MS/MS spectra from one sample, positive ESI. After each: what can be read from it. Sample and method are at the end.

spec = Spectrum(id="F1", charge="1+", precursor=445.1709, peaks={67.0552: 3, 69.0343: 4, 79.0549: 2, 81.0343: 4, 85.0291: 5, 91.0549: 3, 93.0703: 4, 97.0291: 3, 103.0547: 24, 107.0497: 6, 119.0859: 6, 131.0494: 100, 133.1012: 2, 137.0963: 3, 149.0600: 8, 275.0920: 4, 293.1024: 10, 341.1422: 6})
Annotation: Likely formula C20H28O11 ([M+H]+, ion C20H29O11+). CE 27.5.
Peaks: 293.1024 C15H17O6+ (loss of C5H12O5); 149.0600 C9H9O2+; 131.0494 C9H7O+; 119.0859 C9H11+; 107.0497 C7H7O+; 103.0547 C8H7+; 85.0291 C4H5O2+; 69.0343 C4H5O+
Ranked candidates for C20H28O11 [M+H]+: O=C(C=Cc1ccccc1)OCC1OC(OCC(O)C(O)C(O)CO)C(O)C(O)C1O (in silico) (18%); not listed (82%)

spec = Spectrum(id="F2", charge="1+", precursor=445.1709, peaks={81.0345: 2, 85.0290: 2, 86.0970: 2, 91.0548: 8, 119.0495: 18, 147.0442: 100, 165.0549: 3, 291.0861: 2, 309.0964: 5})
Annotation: Likely formula C20H28O11 ([M+H]+, ion C20H29O11+). Class: Fatty Acyls. CE 27.5.
Peaks: 309.0964 C15H17O7+ (loss of C5H12O4); 147.0442 C9H7O2+; 119.0495 C8H7O+; 91.0548 C7H7+
Ranked candidates for C20H28O11 [M+H]+: CC(O)(CO)C(O)COC1OC(COC(=O)C=Cc2ccc(O)cc2)C(O)C(O)C1O (in silico) (15%); not listed (85%)

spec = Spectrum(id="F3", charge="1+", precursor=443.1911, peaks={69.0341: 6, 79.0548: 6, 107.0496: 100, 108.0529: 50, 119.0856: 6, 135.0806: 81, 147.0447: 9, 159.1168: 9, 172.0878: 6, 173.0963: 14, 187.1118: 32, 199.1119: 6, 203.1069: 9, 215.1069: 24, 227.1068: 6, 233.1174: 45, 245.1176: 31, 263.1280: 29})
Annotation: Likely formula C21H30O10 ([M+H]+, ion C21H31O10+). CE 27.5.
Peaks: 263.1280 C15H19O4+ (loss of C6H12O6); 245.1176 C15H17O3+ (loss of C6H14O7); 233.1174 C14H17O3+; 227.1068 C15H15O2+; 215.1069 C14H15O2+; 203.1069 C13H15O2+; 199.1119 C14H15O+; 187.1118 C13H15O+; 173.0963 C12H13O+; 159.1168 C12H15+; 147.0447 C9H7O2+; 135.0806 C9H11O+; 119.0856 C9H11+; 107.0496 C7H7O+; 79.0548 C6H7+; 69.0341 C4H5O+
Ranked candidates for C21H30O10 [M+H]+: CC(C=CC1(O)C(C)=CC(=O)CC1(C)COC1OC(CO)C(O)C(O)C1O)=CC(=O)O (9%); CC(C=CC1(O)C(COC2OC(CO)C(O)C(O)C2O)=CC(=O)CC1(C)C)=CC(=O)O (8%); not listed (83%)

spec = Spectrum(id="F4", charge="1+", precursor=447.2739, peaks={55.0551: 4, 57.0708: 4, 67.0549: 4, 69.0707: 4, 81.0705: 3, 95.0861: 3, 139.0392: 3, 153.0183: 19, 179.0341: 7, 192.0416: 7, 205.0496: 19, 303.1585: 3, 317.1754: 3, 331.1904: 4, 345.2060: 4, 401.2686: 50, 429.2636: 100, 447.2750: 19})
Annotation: Likely formula C26H38O6 ([M+H]+, ion C26H39O6+). Class: Benzopyrans. CE 27.5.
Peaks: 447.2750 C26H39O6+ (precursor); 429.2636 C26H37O5+ (loss of H2O); 401.2686 C25H37O4+ (loss of CH2O2); 331.1904 C20H27O4+ (loss of C6H12O2); 205.0496 C11H9O4+; 179.0341 C9H7O4+; 153.0183 C7H5O4+; 69.0707 C5H9+; 57.0708 C4H9+; 55.0551 C4H7+
Ranked candidates for C26H38O6 [M+H]+: O=C(O)CCCCCCCCCCCCCCCCc1cc(=O)c2c(O)cc(O)cc2o1 (in silico) (22%); not listed (78%)

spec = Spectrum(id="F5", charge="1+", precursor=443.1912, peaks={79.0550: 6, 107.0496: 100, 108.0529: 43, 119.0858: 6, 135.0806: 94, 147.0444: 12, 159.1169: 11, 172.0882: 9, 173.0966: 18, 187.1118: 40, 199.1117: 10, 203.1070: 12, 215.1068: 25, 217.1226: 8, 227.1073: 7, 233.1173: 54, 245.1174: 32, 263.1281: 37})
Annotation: Likely formula C21H30O10 ([M+H]+, ion C21H31O10+). CE 27.5.
Peaks: 263.1281 C15H19O4+ (loss of C6H12O6); 245.1174 C15H17O3+ (loss of C6H14O7); 233.1173 C14H17O3+; 227.1073 C15H15O2+; 217.1226 C14H17O2+; 215.1068 C14H15O2+; 203.1070 C13H15O2+; 199.1117 C14H15O+; 187.1118 C13H15O+; 173.0966 C12H13O+; 159.1169 C12H15+; 147.0444 C9H7O2+; 135.0806 C9H11O+; 119.0858 C9H11+; 107.0496 C7H7O+; 79.0550 C6H7+
Ranked candidates for C21H30O10 [M+H]+: CC(C=CC1(O)C(C)=CC(=O)CC1(C)COC1OC(CO)C(O)C(O)C1O)=CC(=O)O (9%); CC(C=CC1(O)C(COC2OC(CO)C(O)C(O)C2O)=CC(=O)CC1(C)C)=CC(=O)O (8%); not listed (83%)

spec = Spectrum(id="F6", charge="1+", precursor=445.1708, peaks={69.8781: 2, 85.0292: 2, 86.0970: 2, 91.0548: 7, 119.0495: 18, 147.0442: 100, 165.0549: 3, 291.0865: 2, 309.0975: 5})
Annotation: Likely formula C20H28O11 ([M+H]+, ion C20H29O11+). CE 27.5.
Peaks: 309.0975 C15H17O7+ (loss of C5H12O4); 147.0442 C9H7O2+; 119.0495 C8H7O+; 91.0548 C7H7+
Ranked candidates for C20H28O11 [M+H]+: CC(O)(CO)C(O)COC1OC(COC(=O)C=Cc2ccc(O)cc2)C(O)C(O)C1O (in silico) (15%); not listed (85%)

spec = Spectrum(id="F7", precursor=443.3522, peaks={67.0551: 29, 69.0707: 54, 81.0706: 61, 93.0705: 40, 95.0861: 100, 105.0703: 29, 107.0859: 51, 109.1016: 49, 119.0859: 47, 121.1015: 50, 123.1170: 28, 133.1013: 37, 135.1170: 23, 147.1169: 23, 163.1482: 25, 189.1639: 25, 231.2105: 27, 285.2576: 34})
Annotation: No confident match or formula. CE 27.5.

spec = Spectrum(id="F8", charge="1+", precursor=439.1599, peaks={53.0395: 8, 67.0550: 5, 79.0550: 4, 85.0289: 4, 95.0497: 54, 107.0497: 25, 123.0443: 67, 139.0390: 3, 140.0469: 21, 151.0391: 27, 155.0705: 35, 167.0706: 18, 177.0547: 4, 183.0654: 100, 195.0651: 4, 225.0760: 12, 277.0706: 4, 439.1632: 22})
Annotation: Likely formula C21H26O10 ([M+H]+, ion C21H27O10+). CE 27.5.
Peaks: 439.1632 C21H27O10+ (precursor); 225.0760 C11H13O5+; 195.0651 C10H11O4+; 183.0654 C9H11O4+; 167.0706 C9H11O3+; 155.0705 C8H11O3+; 151.0391 C8H7O3+; 140.0469 C7H8O3+•; 123.0443 C7H7O2+; 107.0497 C7H7O+; 95.0497 C6H7O+; 79.0550 C6H7+; 67.0550 C5H7+; 53.0395 C4H5+
Ranked candidates for C21H26O10 [M+H]+: COc1cc(C(O)C(CO)Oc2c(OC)cc(C(=O)CO)cc2OC)cc(OC)c1O (in silico) (19%); not listed (81%)

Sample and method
Organism listed for the study: Salix chienii
MS platform: Q Exactive
Study: Reference metabolome of Salix chienii, several tissues, redundant spectra removed
